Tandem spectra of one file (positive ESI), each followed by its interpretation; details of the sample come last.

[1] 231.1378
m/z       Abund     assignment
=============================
79.055    0.024
81.071    0.105     C6H9+
109.065   0.104     C7H9O+
119.086   0.036
127.076   0.044     C7H11O2+
133.101   0.022
135.081   1.000     C9H11O+
136.084   0.029
149.060   0.099     C9H9O2+
157.101   0.026
159.117   0.057     C12H15+
161.096   0.060     C11H13O+
161.133   0.022
173.096   0.108     C12H13O+
175.076   0.021
175.112   0.045     C12H15O+
185.132   0.052     C14H17+
187.112   0.786     C13H15O+
188.115   0.029
189.128   0.056     C13H17O+
198.104   0.041
203.144   0.053     C14H19O+
213.128   0.602     C15H17O+
214.131   0.050
231.138   0.724     C15H19O2+ precursor
ID: Ion formula C15H19O2+; adduct and structure open. Confidence 1.00. Retention time: 5.5 min.
Ranked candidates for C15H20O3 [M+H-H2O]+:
  16% Cc1ccc2c(c1C)OC(C)(CCC(=O)O)CC2
  84% other

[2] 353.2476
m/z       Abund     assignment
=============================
81.071    0.074     C6H9+
95.086    0.064     C7H11+
107.086   0.054     C8H11+
109.101   0.064     C8H13+
119.086   0.107     C9H11+
133.101   0.072     C10H13+
143.086   0.071     C11H11+
145.102   0.068     C11H13+
147.117   0.099     C11H15+
157.101   0.114     C12H13+
169.101   0.074     C13H13+
173.132   0.070
183.117   0.085     C14H15+
185.133   0.057     C14H17+
197.134   0.061     C15H17+
199.148   0.127     C15H19+
209.132   0.065     C16H17+
211.149   0.179     C16H19+
223.148   0.057     C17H19+
225.164   0.065     C17H21+
229.158   0.096
243.137   0.082
271.169   0.075     C18H23O2+
283.206   0.063     C20H27O+
307.243   0.110     C23H31+
317.226   0.074     C24H29+
335.237   0.429     C24H31O+
353.247   1.000     C24H33O2+ precursor
ID: Ion formula C24H33O2+; adduct and structure open. Class: Steroids and steroid derivatives. Confidence 1.00. Retention time: 5.5 min.

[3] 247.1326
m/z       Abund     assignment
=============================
71.050    0.082     C4H7O+
81.071    0.076     C6H9+
99.045    0.543     C5H7O2+
101.060   0.182     C5H9O2+
105.070   0.096     C8H9+
109.066   0.075     C7H9O+
119.086   0.202     C9H11+
121.065   0.103     C8H9O+
124.087   0.347
129.055   0.106     C6H9O3+
131.085   0.085     C10H11+
133.065   0.217     C9H9O+
145.065   0.201     C10H9O+
145.101   0.088     C11H13+
149.060   0.105     C9H9O2+
159.081   0.107     C11H11O+
159.117   0.371     C12H15+
169.101   0.123     C13H13+
172.088   0.096
173.096   0.154     C12H13O+
183.117   0.152     C14H15+
185.096   0.252     C13H13O+
187.112   0.678     C13H15O+
201.127   0.622     C14H17O+
211.112   0.193     C15H15O+
229.122   1.000     C15H17O2+
230.125   0.092
247.133   0.541     C15H19O3+ precursor
ID: Ion formula C15H19O3+; adduct and structure open. Confidence 1.00. Retention time: 5.6 min.

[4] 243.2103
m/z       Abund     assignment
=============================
63.062    0.013
67.055    0.021     C5H7+
69.070    0.013     C5H9+
81.071    0.150     C6H9+
91.055    0.025     C7H7+
93.070    0.060     C7H9+
95.086    0.167     C7H11+
105.070   0.074     C8H9+
107.086   0.089     C8H11+
109.102   0.073     C8H13+
119.086   0.070     C9H11+
121.101   0.072     C9H13+
131.086   0.034     C10H11+
133.101   0.096     C10H13+
135.117   0.126     C10H15+
145.101   0.058     C11H13+
147.117   0.120     C11H15+
149.133   0.128     C11H17+
159.117   0.052     C12H15+
161.132   0.094     C12H17+
163.148   0.027     C12H19+
173.133   0.072     C13H17+
183.117   0.017
187.148   0.134     C14H19+
201.165   0.067     C15H21+
215.180   0.033     C16H23+
225.164   0.038
243.211   1.000     C18H27+ precursor
ID: Ion formula C18H27+; adduct and structure open. Confidence 1.00. Retention time: 5.7 min.

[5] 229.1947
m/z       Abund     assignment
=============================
55.055    0.013     C4H7+
67.055    0.016     C5H7+
79.055    0.022     C6H7+
81.070    0.094     C6H9+
91.020    0.013
91.055    0.018     C7H7+
93.070    0.051     C7H9+
95.086    0.111     C7H11+
105.070   0.054     C8H9+
107.086   0.067     C8H11+
109.101   0.042     C8H13+
119.086   0.085     C9H11+
121.101   0.095     C9H13+
131.085   0.043     C10H11+
131.126   0.014
133.101   0.128     C10H13+
135.117   0.111     C10H15+
145.101   0.067     C11H13+
147.117   0.110     C11H15+
149.133   0.048     C11H17+
159.117   0.091     C12H15+
161.133   0.035     C12H17+
169.101   0.017
173.133   0.116     C13H17+
187.148   0.074     C14H19+
201.165   0.040     C15H21+
211.148   0.026
229.195   1.000     C17H25+ precursor
ID: Ion formula C17H25+; adduct and structure open. Confidence 0.99. Retention time: 5.7 min.

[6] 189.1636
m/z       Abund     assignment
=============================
55.055    0.013     C4H7+
67.055    0.030     C5H7+
69.071    0.022     C5H9+
79.055    0.027     C6H7+
81.071    0.198     C6H9+
82.074    0.007
91.055    0.044     C7H7+
93.070    0.172     C7H9+
95.086    0.275     C7H11+
96.089    0.007
105.070   0.129     C8H9+
107.086   0.198     C8H11+
109.102   0.080     C8H13+
110.106   0.008
119.086   0.122     C9H11+
120.089   0.006
121.101   0.040     C9H13+
131.085   0.014     C10H11+
133.101   0.289     C10H13+
134.104   0.019
143.086   0.012
145.102   0.018     C11H13+
147.117   0.154     C11H15+
148.120   0.009
161.133   0.106     C12H17+
171.116   0.011
174.104   0.007
189.164   1.000     C14H21+ precursor
ID: Ion formula C14H21+; adduct and structure open. Confidence 1.00. Retention time: 5.7 min.

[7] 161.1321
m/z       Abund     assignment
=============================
55.055    0.019
67.055    0.047     C5H7+
69.071    0.038     C5H9+
79.055    0.037     C6H7+
81.071    0.157     C6H9+
83.086    0.009
91.055    0.130     C7H7+
93.070    0.088     C7H9+
95.086    0.047     C7H11+
105.070   0.447     C8H9+
106.074   0.018
107.086   0.030     C8H11+
119.086   0.471     C9H11+
120.089   0.031
131.086   0.010
133.101   0.370     C10H13+
134.105   0.030
145.101   0.010
161.133   1.000     C12H17+ precursor
ID: Ion formula C12H17+; adduct and structure open. Confidence 0.99. Retention time: 5.7 min.

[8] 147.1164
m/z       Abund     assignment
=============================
55.055    0.039     C4H7+
67.055    0.060     C5H7+
69.071    0.029
79.055    0.042     C6H7+
81.070    0.054     C6H9+
91.055    0.248     C7H7+
93.070    0.055     C7H9+
105.070   0.753     C8H9+
106.073   0.044
117.070   0.020
119.086   0.471     C9H11+
120.089   0.032
123.965   0.045
124.015   0.161
130.029   0.025
132.093   0.016
142.025   0.023
145.101   0.019
147.117   1.000     C11H15+ precursor
ID: Ion formula C11H15+; adduct and structure open. Confidence 1.00. Retention time: 5.7 min.

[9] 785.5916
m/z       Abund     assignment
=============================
81.070    0.063     C6H9+
95.086    0.046     C7H11+
107.086   0.033
109.102   0.040     C8H13+
121.101   0.040
135.117   0.063     C10H15+
147.117   0.040     C11H15+
149.132   0.063     C11H17+
161.132   0.047     C12H17+
163.147   0.037
175.148   0.059     C13H19+
181.122   0.028
189.164   0.042     C14H21+
195.138   0.059     C12H19O2+
201.164   0.035
203.180   0.032
215.179   0.080     C16H23+
221.154   0.057     C14H21O2+
229.195   0.044     C17H25+
235.169   0.026
243.211   0.052     C18H27+
247.169   0.056     C16H23O2+
261.185   0.029
275.200   0.032
321.257   0.050
339.268   0.136     C24H35O+
357.279   1.000     C24H37O2+
358.282   0.123
ID: Ion formula C48H81O8+; adduct and structure open. Class: Steroids and steroid derivatives. Confidence 1.00. Retention time: 5.8 min.
Ranked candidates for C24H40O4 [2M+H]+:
  30% Deoxycholic acid, CC(CCC(=O)O)C1CCC2C3CCC4CC(O)CCC4(C)C3CC(O)C12C
  14% ChenoDeoxyCholic acid, CC(CCC(=O)O)C1CCC2C3C(O)CC4CC(O)CCC4(C)C3CCC12C
  7% Hyodeoxycholic acid, CC(CCC(=O)O)C1CCC2C3CC(O)C4CC(O)CCC4(C)C3CCC12C
  4% 1beta,3alpha-Dihydroxy-5beta-cholan-24-oic Acid, CC(CCC(=O)O)C1CCC2C3CCC4CC(O)CC(O)C4(C)C3CCC12C
  4% CC(CCC(=O)O)C1CCC2C3CCC4CC(O)CCC4(C)C3C(O)CC12C
  41% other

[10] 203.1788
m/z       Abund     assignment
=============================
67.055    0.023     C5H7+
69.070    0.021     C5H9+
81.070    0.132     C6H9+
83.086    0.027     C6H11+
91.055    0.040     C7H7+
93.070    0.148     C7H9+
95.086    0.207     C7H11+
96.089    0.030
105.064   0.017
105.070   0.101     C8H9+
107.086   0.242     C8H11+
109.101   0.174     C8H13+
119.086   0.056     C9H11+
121.101   0.195     C9H13+
123.117   0.020     C9H15+
133.101   0.122     C10H13+
135.116   0.033     C10H15+
143.086   0.024
145.101   0.034     C11H13+
147.117   0.248     C11H15+
148.120   0.025
159.117   0.029     C12H15+
161.133   0.081     C12H17+
175.148   0.068     C13H19+
185.133   0.044
203.180   1.000     C15H23+ precursor
ID: Ion formula C15H23+; adduct and structure open. Confidence 1.00. Retention time: 5.8 min.

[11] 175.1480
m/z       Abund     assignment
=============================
61.020    0.019
67.055    0.029     C5H7+
69.071    0.025     C5H9+
79.055    0.038     C6H7+
81.071    0.234     C6H9+
91.055    0.071     C7H7+
93.071    0.141     C7H9+
95.086    0.177     C7H11+
105.070   0.233     C8H9+
107.086   0.061     C8H11+
119.086   0.282     C9H11+
120.089   0.027
130.047   0.024
133.101   0.261     C10H13+
147.117   0.220     C11H15+
175.148   1.000     C13H19+ precursor
ID: Ion formula C13H19+; adduct and structure open. Confidence 1.00. Retention time: 5.8 min.

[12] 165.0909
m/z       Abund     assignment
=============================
67.055    0.066     C5H7+
81.070    0.029     C6H9+
83.061    0.029
91.055    0.030     C7H7+
107.061   0.050
109.101   0.104     C8H13+
115.964   0.050
119.050   0.042     C8H7O+
119.086   0.035     C9H11+
124.087   0.066
137.096   0.278     C9H13O+
147.044   0.095
148.087   0.048
165.091   1.000     C10H13O2+ precursor
ID: Ion formula C10H13O2+; adduct and structure open. Confidence 0.94. Retention time: 5.9 min.
Ranked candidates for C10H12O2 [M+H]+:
  6% 2,4,6-trimethylbenzoic acid, Cc1cc(C)c(C(=O)O)c(C)c1
  4% CC1=C2CCC(C)C=C2OC1=O
  90% other

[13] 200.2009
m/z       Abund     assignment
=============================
53.935    0.024
57.071    0.055     C4H9+
71.086    0.043     C5H11+
74.061    0.032     C3H8NO+
88.076    0.217     C4H10NO+
102.092   0.125     C5H12NO+
126.890   0.030
159.115   0.037
200.201   1.000     C12H26NO+ precursor
ID: Ion C12H26NO+, likely [M+H]+ of C12H25NO; structure open. Class: Fatty Acyls. Confidence 0.96. Retention time: 6.0 min.
Ranked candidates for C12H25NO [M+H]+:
  38% Dodecanamide, CCCCCCCCCCCC(N)=O
  6% N,N-Dimethyldecanamide, CCCCCCCCCC(=O)N(C)C
  56% other

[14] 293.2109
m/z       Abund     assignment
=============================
50.966    0.042
67.055    0.057     C5H7+
71.086    0.144     C5H11+
81.070    0.153     C6H9+
95.050    0.109     C6H7O+
95.086    0.079     C7H11+
99.081    0.086     C6H11O+
107.086   0.065     C8H11+
109.077   0.051
109.102   0.067     C8H13+
135.117   0.067     C10H15+
149.012   0.063
151.112   1.000     C10H15O+
161.097   0.078     C11H13O+
177.128   0.108     C12H17O+
198.045   0.060
257.191   0.083     C18H25O+
275.201   0.075     C18H27O2+
278.173   0.062
293.210   0.631     C18H29O3+ precursor
ID: Ion formula C18H29O3+; adduct and structure open. Confidence 1.00. Retention time: 6.0 min.

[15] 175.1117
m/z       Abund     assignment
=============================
59.050    0.046     C3H7O+
81.071    0.057     C6H9+
91.055    0.042     C7H7+
93.070    0.048     C7H9+
98.985    0.030
105.070   0.054     C8H9+
107.038   0.029
107.086   0.043     C8H11+
119.086   0.147     C9H11+
133.100   0.065
147.117   0.109     C11H15+
160.088   0.070     C11H12O+•
175.112   1.000     C12H15O+ precursor
ID: Ion formula C12H15O+; adduct and structure open. Confidence 0.99. Retention time: 6.1 min.

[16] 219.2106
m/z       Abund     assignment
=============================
67.055    0.120     C5H7+
69.070    0.110     C5H9+
79.055    0.170     C6H7+
81.071    0.341     C6H9+
81.878    0.055
82.945    0.073
83.086    0.073     C6H11+
93.070    0.198     C7H9+
93.877    0.065
95.086    0.275     C7H11+
107.086   0.349     C8H11+
109.102   0.203     C8H13+
121.102   0.474     C9H13+
123.117   0.142     C9H15+
135.117   0.486     C10H15+
136.870   0.086
137.133   0.107     C10H17+
149.133   0.391     C11H17+
163.148   0.252     C12H19+
219.211   1.000     C16H27+ precursor
ID: Ion formula C16H27+; adduct and structure open. Confidence 1.00. Retention time: 6.1 min.

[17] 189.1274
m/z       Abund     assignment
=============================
103.128   0.046
119.086   0.046     C9H11+
133.101   0.073     C10H13+
161.133   0.046     C12H17+
174.104   0.195     C12H14O+•
189.128   1.000     C13H17O+ precursor
ID: Ion formula C13H17O+; adduct and structure open. Confidence 1.00. Retention time: 6.2 min.
Ranked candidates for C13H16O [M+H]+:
  6% 3,4,5,6,7-pentamethyl-1-benzofuran, Cc1c(C)c(C)c2c(C)coc2c1C
  4% 2,5,7,8-tetramethyl-2H-chromene, Cc1cc(C)c2c(c1C)OC(C)C=C2
  90% other

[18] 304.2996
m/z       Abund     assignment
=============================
58.066    0.188     C3H8N+
84.017    0.040
91.055    0.468     C7H7+
157.884   0.045
212.238   0.296     C14H30N+
304.300   1.000     C21H38N+ precursor
ID: Benzododecinium, CCCCCCCCCCCC[N+](C)(C)Cc1ccccc1 or a close isomer (C21H38N, [M]+). Confidence 0.96. Retention time: 6.2 min.
Ranked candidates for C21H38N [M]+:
  96% Benzododecinium, CCCCCCCCCCCC[N+](C)(C)Cc1ccccc1
  4% other

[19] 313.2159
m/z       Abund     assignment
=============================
57.071    0.075     C4H9+
61.984    0.050
67.055    0.065     C5H7+
71.086    0.101     C5H11+
72.998    0.054
81.071    0.125     C6H9+
95.086    0.160     C7H11+
119.086   0.189     C9H11+
133.101   1.000     C10H13+
134.105   0.059
145.102   0.071     C11H13+
263.239   0.083
313.211   0.076
ID: Ion formula C21H29O2+; adduct and structure open. Confidence 1.00. Retention time: 6.3 min.
Ranked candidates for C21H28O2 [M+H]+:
  12% CC(=O)OC1CCC2C3CCc4cc(C)ccc4C3CCC12C
  8% CC(=O)OC1CCC2C3CCc4c(C)cccc4C3CCC12C
  80% other

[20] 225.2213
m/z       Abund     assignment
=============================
55.055    0.042     C4H7+
57.071    0.148     C4H9+
67.055    0.111     C5H7+
69.071    0.204     C5H9+
71.086    1.000     C5H11+
81.071    0.178     C6H9+
85.065    0.057     C5H9O+
95.086    0.275     C7H11+
99.081    0.616     C6H11O+
109.102   0.151     C8H13+
111.117   0.052     C8H15+
113.097   0.070     C7H13O+
114.083   0.046
123.117   0.177     C9H15+
127.112   0.086     C8H15O+
137.133   0.082     C10H17+
207.211   0.079     C15H27+
225.221   0.109     C15H29O+ precursor
ID: Ion formula C15H29O+; adduct and structure open. Confidence 1.00. Retention time: 6.4 min.

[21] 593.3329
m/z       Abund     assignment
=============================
59.036    0.038
89.060    0.046
113.859   0.051
180.102   0.678     C10H14NO2+
181.105   0.073
301.154   1.000     C17H21N2O3+
302.159   0.130
336.715   0.051
340.306   0.059
ID: Ion C33H45N4O6+, likely [M+H]+ of C33H44N4O6; structure open. Class: Tetrapyrroles and derivatives. Confidence 0.99. Retention time: 6.5 min.
Ranked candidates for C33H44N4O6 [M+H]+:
  45% Urobilinogen, CCC1=C(C)C(Cc2[nH]c(Cc3[nH]c(CC4NC(=O)C(C)=C4CC)c(C)c3CCC(=O)O)c(CCC(=O)O)c2C)NC1=O
  55% other

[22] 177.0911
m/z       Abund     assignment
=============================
58.066    0.039
63.987    0.014
81.070    0.019     C6H9+
89.060    0.019
91.055    0.045     C7H7+
97.029    0.024     C5H5O2+
109.065   0.020     C7H9O+
119.049   0.109     C8H7O+
121.065   0.114     C8H9O+
121.101   0.041     C9H13+
131.086   0.044     C10H11+
149.096   0.198     C10H13O+
159.080   0.041     C11H11O+
162.067   0.025     C10H10O2+•
177.091   1.000     C11H13O2+ precursor
ID: Ion formula C11H13O2+; adduct and structure open. Confidence 1.00. Retention time: 6.5 min.

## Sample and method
Sample origin: Rattus norvegicus
Instrument: Q Exactive
Study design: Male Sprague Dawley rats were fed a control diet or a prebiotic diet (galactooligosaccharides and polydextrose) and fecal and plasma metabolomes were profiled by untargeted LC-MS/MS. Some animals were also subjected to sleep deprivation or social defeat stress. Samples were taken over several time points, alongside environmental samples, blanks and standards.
Sample: strain: Sprague Dawley; sleep: sleep deprivation; latitude and longitude as deposited: 42.06 N, 87.67 W; material: feces; method: C18 reverse phase, positive mode, Q Exactive; treatment: control diet; extract: methanol-water methanol-water (1:1); time: time point 3
Project: ONR Primary - Stool and Plasma
Tags: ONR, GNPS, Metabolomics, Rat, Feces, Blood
